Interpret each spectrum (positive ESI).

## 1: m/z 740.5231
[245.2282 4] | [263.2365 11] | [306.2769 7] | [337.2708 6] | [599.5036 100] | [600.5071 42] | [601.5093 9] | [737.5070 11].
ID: PE 36:4, C41H74NO8P, [M+H]+; phosphatidylethanolamine by its class-specific fragments. RT = 467 s.
Peak formulas, by exact mass: 337.2708 C21H37O3+ | 306.2769 C20H36NO+ | 263.2365 C18H31O+ | 245.2282 C18H29+

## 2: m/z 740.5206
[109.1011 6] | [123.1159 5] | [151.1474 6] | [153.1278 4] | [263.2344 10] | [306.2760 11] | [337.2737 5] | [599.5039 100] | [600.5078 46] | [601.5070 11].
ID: phosphatidylethanolamine; PE 36:4; C41H74NO8P; [M+H]+. RT = 499 s.
Peak formulas, by exact mass: 337.2737 C21H37O3+ | 306.2760 C20H36NO+ | 263.2344 C18H31O+ | 151.1474 C11H19+ | 123.1159 C9H15+ | 109.1011 C8H13+

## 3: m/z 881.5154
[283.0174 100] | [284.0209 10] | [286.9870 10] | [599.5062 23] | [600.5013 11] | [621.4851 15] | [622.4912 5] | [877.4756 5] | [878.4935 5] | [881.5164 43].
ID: C45H79NaO13P+; most likely C45H79O13P as [M+Na]+. No structure assigned. Class: Glycerophospholipids. Estimated probability 0.98. RT = 519 s

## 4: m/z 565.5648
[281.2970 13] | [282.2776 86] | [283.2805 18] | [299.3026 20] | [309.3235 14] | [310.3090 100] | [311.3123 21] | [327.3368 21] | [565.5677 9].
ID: C36H73N2O2+; most likely C36H72N2O2 as [M+H]+. No structure assigned. Class: Fatty Acyls. Estimated probability 0.99. RT = 536 s.
Peak formulas, by exact mass: 565.5677 C36H73N2O2+ (precursor) | 327.3368 C20H43N2O+ | 310.3090 C20H40NO+ | 309.3235 C20H41N2+ | 299.3026 C18H39N2O+ | 282.2776 C18H36NO+ | 281.2970 C18H37N2+
Ranked candidates for C36H72N2O2 [M+H]+: N-[2-(hexadecanoylamino)ethyl]octadecanamide, CCCCCCCCCCCCCCCCCC(=O)NCCNC(=O)CCCCCCCCCCCCCCC: 0.52 | something else: 0.48

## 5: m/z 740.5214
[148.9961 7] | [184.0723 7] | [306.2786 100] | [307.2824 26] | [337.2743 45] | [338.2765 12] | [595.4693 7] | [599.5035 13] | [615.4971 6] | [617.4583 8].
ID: Ion formula C41H75NO8P+; adduct and structure open. Class: Glycerophospholipids. Estimated probability 1.00. RT = 560 s.
Peak formulas, by exact mass: 617.4583 C34H66O7P+ | 615.4971 C39H67O5+ | 337.2743 C21H37O3+ | 306.2786 C20H36NO+ | 184.0723 C5H15NO4P+

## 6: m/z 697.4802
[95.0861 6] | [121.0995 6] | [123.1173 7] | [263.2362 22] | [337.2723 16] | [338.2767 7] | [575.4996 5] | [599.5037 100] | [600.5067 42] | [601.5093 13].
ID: C39H70O8P+; most likely C39H69O8P as [M+H]+. No structure assigned. Class: Glycerophospholipids. Estimated probability 0.97. RT = 583 s.
Peak formulas, by exact mass: 337.2723 C21H37O3+ | 263.2362 C18H31O+ | 123.1173 C9H15+ | 121.0995 C9H13+ | 95.0861 C7H11+

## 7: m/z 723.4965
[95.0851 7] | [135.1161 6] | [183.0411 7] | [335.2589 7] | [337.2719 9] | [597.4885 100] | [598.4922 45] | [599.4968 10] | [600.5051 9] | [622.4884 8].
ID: C41H72O8P+; most likely C41H71O8P as [M+H]+. No structure assigned. Estimated probability 0.99. RT = 596 s.
Peak formulas, by exact mass: 337.2719 C21H37O3+ | 335.2589 C21H35O3+ | 183.0411 C5H12O5P+ | 135.1161 C10H15+ | 95.0851 C7H11+
Ranked candidates for C41H71O8P [M+H]+: CCC=CCC=CCC=CCCCCCCCC(=O)OC(COC(=O)CCCCCCCC=CCC=CCCCCC)COP(=O)(O)OCC: 0.30 | something else: 0.70

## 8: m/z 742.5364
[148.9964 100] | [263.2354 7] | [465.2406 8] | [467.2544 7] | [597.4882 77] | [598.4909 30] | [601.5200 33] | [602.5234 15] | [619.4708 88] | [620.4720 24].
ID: phosphatidylethanolamine; PE 36:3; C41H76NO8P; [M+H]+. RT = 602 s.
Peak formulas, by exact mass: 619.4708 C34H68O7P+ | 601.5200 C39H69O4+ | 263.2354 C18H31O+

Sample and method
MS platform: maXis
This injection: run type: blank; method: C18 UHPLC, positive mode, maXis Impact
Data set: GFOP - Food - plate26 fruit/veg mixed
